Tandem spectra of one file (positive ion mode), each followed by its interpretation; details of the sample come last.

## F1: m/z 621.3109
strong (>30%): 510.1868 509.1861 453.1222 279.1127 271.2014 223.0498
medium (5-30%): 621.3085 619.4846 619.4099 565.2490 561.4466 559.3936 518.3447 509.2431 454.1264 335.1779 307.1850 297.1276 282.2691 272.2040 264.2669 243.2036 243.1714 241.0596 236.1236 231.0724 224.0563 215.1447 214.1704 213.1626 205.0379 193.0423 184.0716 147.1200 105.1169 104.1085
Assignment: Likely formula C33H50O7P2 ([M+H]+, ion C33H51O7P2+). (p = 0.95). Elutes at 562 s.
Peaks: 621.3085 C33H51O7P2+ (precursor) | 565.2490 C29H43O7P2+ (loss of C4H8) | 509.1861 C25H35O7P2+ (loss of C8H16) | 453.1222 C21H27O7P2+ (loss of C12H24) | 297.1276 C22H17O+ | 213.1626 C16H21+ | 205.0379 C4H15O5P2+
Candidates for C33H50O7P2 [M+H]+, with the chance of each: CC(C)(C)c1ccc(OP2OCC3(CO2)COP(=O)(Oc2ccc(C(C)(C)C)cc2C(C)(C)C)OC3)c(C(C)(C)C)c1, p=45% | not listed, p=55%

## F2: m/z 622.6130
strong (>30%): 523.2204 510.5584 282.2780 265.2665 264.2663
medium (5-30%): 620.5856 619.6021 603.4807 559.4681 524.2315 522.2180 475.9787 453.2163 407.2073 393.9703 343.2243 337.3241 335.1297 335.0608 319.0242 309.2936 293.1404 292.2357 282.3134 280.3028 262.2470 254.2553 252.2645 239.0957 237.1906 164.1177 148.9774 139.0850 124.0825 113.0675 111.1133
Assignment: Lipid: Cer 18:1;O2/22:0 (C40H79NO3, [M+H]+). Elutes at 646 s.
Peaks: 510.5584 C34H72NO+ (loss of C6H8O2) | 282.3134 C19H40N+ | 282.2780 C18H36NO+ | 264.2663 C18H34N+

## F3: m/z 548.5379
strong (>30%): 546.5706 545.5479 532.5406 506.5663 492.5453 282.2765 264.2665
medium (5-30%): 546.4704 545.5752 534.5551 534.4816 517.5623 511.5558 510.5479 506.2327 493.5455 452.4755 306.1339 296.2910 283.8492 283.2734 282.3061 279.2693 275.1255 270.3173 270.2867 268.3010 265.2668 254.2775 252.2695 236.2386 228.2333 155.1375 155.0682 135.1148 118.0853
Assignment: Level 3: Cer 18:1;O2/18:0 | C36H71NO3 | [M+H-H2O]+. Double-bond positions are not determined. Elutes at 745 s.
Peaks: 492.5453 C34H70N+ (loss of C2O2) | 282.2765 C18H36NO+ | 264.2665 C18H34N+ | 118.0853 C5H12NO2+

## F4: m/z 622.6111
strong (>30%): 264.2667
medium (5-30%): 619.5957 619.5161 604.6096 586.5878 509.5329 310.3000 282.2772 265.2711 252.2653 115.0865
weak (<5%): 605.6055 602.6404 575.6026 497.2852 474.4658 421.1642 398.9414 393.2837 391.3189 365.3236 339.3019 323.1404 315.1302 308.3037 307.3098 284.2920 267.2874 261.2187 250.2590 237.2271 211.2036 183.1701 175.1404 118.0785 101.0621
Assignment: Lipid: Cer 18:1;O2/22:0 (C40H79NO3, [M+H]+). Double-bond positions are not determined. Elutes at 619 s.
Peaks: 586.5878 C40H76NO+ (loss of 2 H2O) | 282.2772 C18H36NO+ | 264.2667 C18H34N+ | 261.2187 C18H29O+

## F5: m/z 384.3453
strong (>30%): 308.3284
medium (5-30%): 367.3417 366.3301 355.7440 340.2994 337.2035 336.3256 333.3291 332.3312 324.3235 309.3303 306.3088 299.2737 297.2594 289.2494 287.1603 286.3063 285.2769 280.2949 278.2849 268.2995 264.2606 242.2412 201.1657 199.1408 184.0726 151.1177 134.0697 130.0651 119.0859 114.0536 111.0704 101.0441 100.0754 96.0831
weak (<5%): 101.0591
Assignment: Composition C23H46NO3+; not identified further. (p = 0.96). Elutes at 478 s.
Peaks: 336.3256 C22H42NO+ (loss of CH4O2) | 324.3235 C21H42NO+ (loss of C2H4O2) | 308.3284 C21H42N+ (loss of C2H4O3) | 299.2737 C22H35+ (loss of CH11NO3) | 285.2769 C18H37O2+ (loss of C5H9NO) | 278.2849 C19H36N+ (loss of C4H10O3) | 268.2995 C18H38N+ (loss of C5H8O3) | 119.0859 C9H11+ | 114.0536 C5H8NO2+ | 101.0591 C5H9O2+ | 100.0754 C5H10NO+

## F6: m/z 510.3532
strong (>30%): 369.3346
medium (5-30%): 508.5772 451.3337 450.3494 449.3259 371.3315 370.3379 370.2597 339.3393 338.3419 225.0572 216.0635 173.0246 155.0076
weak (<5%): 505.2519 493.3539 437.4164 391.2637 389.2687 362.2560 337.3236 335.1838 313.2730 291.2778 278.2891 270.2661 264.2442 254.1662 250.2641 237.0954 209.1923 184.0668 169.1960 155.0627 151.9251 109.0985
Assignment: lysophosphatidylethanolamine; LPE 20:0; C25H52NO7P; [M+H]+. Branching and the place of the chain on the backbone are not determined. Elutes at 467 s.
Peaks: 369.3346 C23H45O3+ (loss of C2H8NO4P) | 338.3419 C22H44NO+ (loss of C3H9O6P)

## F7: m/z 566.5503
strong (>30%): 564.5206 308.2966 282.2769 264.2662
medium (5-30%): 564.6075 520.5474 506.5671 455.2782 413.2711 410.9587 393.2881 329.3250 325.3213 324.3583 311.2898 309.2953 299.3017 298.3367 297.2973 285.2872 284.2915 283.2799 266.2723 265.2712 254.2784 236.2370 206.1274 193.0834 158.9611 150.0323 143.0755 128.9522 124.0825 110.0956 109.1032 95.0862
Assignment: [M+H]+ of Cer 18:1;O2/18:0, C36H71NO3 (rule-based lipid annotation). Double-bond positions are not determined. Elutes at 761 s.
Peaks: 282.2769 C18H36NO+ | 264.2662 C18H34N+ | 236.2370 C16H30N+ | 110.0956 C7H12N+ | 95.0862 C7H11+

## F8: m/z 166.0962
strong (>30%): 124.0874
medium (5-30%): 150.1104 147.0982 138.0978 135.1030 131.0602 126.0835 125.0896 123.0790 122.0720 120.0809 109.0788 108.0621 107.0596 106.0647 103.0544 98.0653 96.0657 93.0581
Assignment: Likely formula C8H11N3O ([M+H]+, ion C8H12N3O+). (p = 0.91). Elutes at 735 s.
Peaks: 131.0602 C8H7N2+ (loss of H2O + NH3) | 124.0874 C6H10N3+ (loss of C2H2O) | 107.0596 C6H7N2+ (loss of C2H5NO) | 106.0647 C7H8N+ (loss of CH4N2O)
Candidates for C8H11N3O [M+H]+, with the chance of each: N-(4,6-dimethylpyrimidin-2-yl)acetamide, CC(=O)Nc1nc(C)cc(C)n1, p=15% | not listed, p=85%

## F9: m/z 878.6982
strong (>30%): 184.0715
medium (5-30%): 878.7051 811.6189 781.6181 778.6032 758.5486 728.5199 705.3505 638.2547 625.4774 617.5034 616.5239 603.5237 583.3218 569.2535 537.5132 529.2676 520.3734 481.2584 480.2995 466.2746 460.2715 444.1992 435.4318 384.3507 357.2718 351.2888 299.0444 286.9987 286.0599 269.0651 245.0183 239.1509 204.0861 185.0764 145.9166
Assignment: [M+H]+ of PC O-44:5, C52H96NO7P (rule-based lipid annotation). Elutes at 464 s.
Peaks: 878.7051 C52H97NO7P+ (precursor) | 778.6032 C46H85NO6P+ (loss of C6H12O) | 617.5034 C39H70O3P+ | 520.3734 C27H55NO6P+ | 351.2888 C22H39O3+ | 286.0599 C15H13NO3P+ | 245.0183 C9H10O6P+ | 184.0715 C5H15NO4P+

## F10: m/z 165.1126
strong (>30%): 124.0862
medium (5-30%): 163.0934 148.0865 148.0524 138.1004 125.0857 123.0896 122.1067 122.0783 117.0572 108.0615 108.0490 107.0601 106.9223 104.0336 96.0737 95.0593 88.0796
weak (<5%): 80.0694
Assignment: Composition C8H13N4+; not identified further. (p = 0.91). Elutes at 792 s.
Peaks: 148.0865 C8H10N3+ (loss of NH3) | 124.0862 C6H10N3+ (loss of C2H3N) | 107.0601 C6H7N2+ (loss of C2H6N2) | 95.0593 C5H7N2+ (loss of C3H6N2)

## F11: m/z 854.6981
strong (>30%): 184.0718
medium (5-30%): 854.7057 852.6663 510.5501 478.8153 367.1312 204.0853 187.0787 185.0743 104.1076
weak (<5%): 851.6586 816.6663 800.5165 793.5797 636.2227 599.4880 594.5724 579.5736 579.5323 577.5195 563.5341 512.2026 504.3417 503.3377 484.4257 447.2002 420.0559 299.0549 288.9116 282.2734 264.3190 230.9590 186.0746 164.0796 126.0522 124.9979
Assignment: [M+H]+ of PC O-42:3, C50H96NO7P (rule-based lipid annotation). Elutes at 798 s.
Peaks: 854.7057 C50H97NO7P+ (precursor) | 504.3417 C26H51NO6P+ | 184.0718 C5H15NO4P+ | 104.1076 C5H14NO+

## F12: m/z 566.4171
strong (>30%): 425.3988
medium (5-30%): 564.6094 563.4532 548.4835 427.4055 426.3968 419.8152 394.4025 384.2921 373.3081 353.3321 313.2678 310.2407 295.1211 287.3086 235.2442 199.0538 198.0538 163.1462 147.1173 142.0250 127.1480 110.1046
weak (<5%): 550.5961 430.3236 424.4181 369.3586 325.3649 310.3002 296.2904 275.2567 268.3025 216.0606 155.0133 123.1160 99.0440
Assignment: [M+H]+ of LPE 24:0, C29H60NO7P (rule-based lipid annotation). Elutes at 559 s.
Peaks: 425.3988 C27H53O3+ (loss of C2H8NO4P) | 394.4025 C26H52NO+ (loss of C3H9O6P) | 275.2567 C16H35O3+ | 147.1173 C11H15+ | 142.0250 C2H9NO4P+ | 127.1480 C9H19+ | 123.1160 C9H15+ | 99.0440 C5H7O2+

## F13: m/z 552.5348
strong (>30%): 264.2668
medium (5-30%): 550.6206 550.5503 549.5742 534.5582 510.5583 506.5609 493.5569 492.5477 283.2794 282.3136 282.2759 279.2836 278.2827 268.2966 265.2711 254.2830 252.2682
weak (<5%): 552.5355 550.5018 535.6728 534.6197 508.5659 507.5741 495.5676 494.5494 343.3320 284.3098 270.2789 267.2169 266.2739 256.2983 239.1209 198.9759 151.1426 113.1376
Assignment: Lipid: Cer 18:1;O2/17:0 (C35H69NO3, [M+H]+). Elutes at 710 s.
Peaks: 552.5355 C35H70NO3+ (precursor) | 282.3136 C19H40N+ | 278.2827 C19H36N+ | 264.2668 C18H34N+ | 254.2830 C17H36N+ | 252.2682 C17H34N+

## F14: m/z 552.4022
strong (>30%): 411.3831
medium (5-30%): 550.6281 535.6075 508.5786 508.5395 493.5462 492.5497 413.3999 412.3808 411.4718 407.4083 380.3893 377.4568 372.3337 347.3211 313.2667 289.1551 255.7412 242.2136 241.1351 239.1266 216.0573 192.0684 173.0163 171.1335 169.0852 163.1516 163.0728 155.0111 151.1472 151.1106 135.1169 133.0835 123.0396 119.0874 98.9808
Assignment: [M+H]+ of LPE 23:0, C28H58NO7P (rule-based lipid annotation). Elutes at 527 s.
Peaks: 413.3999 C26H53O3+ (loss of C2H6NO4P) | 411.3831 C26H51O3+ (loss of C2H8NO4P) | 380.3893 C25H50NO+ (loss of C3H9O6P) | 289.1551 C14H26O4P+ | 239.1266 C13H19O4+ | 169.0852 C9H13O3+ | 151.1472 C11H19+ | 151.1106 C10H15O+ | 135.1169 C10H15+

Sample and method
Organism: Homo sapiens
MS platform: maXis
Treatment: culture in medium at set pH
Material: cystic fibrosis sputum
Clinical group: cystic fibrosis
Dose: pH 6.5
Dataset: WinCF pH Experiment Dec 2015
